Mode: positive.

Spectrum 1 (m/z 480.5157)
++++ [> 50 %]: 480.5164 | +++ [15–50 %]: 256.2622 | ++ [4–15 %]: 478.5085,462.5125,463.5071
Composition C32H66NO+; not identified further. Elutes at 761 s.
Peak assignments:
- 480.5164: C32H66NO+ precursor
- 256.2622: C16H34NO+
Possible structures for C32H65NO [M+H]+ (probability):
- 0.33 N-hexadecylhexadecanamide, CCCCCCCCCCCCCCCCNC(=O)CCCCCCCCCCCCCCC
- 0.05 2-ethyl-N-hexadecyltetradecanamide, CCCCCCCCCCCCCCCCNC(=O)C(CC)CCCCCCCCCCCC
- 0.62 not listed

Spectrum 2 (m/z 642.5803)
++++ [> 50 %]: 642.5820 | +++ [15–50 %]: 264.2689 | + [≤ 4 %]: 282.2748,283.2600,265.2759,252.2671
C42H76NO3+; most likely C42H75NO3 as [M+H]+. No structure assigned. Likely class: Sphingolipids. Elutes at 779 s.
Peak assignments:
- 642.5820: C42H76NO3+ precursor
- 264.2689: C18H34N+
- 252.2671: C17H34N+

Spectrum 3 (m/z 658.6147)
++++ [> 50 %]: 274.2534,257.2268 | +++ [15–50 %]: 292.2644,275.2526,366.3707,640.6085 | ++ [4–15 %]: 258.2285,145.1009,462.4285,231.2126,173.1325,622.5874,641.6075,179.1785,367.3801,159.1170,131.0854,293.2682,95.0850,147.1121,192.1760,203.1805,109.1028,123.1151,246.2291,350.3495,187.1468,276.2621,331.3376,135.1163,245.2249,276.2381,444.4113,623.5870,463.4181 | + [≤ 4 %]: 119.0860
C43H80NO3+; most likely C43H79NO3 as [M+H]+. No structure assigned. Elutes at 783 s.
Peak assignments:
- 622.5874: C43H76NO+ loss of 2 H2O
- 462.4285: C30H56NO2+
- 366.3707: C24H48NO+
- 331.3376: C24H43+
- 292.2644: C19H34NO+
- 274.2534: C19H32N+
- 257.2268: C19H29+
- 245.2249: C18H29+
- 203.1805: C15H23+
- 192.1760: C13H22N+
- 187.1468: C14H19+
- 179.1785: C13H23+
- 173.1325: C13H17+
- 159.1170: C12H15+
- 145.1009: C11H13+
- 135.1163: C10H15+
- 131.0854: C10H11+
- 95.0850: C7H11+

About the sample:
Source given for the study: food metagenome
MS platform: maXis
Material: small trout 14
Data set: GFOP - subsets - Qemistree
Repository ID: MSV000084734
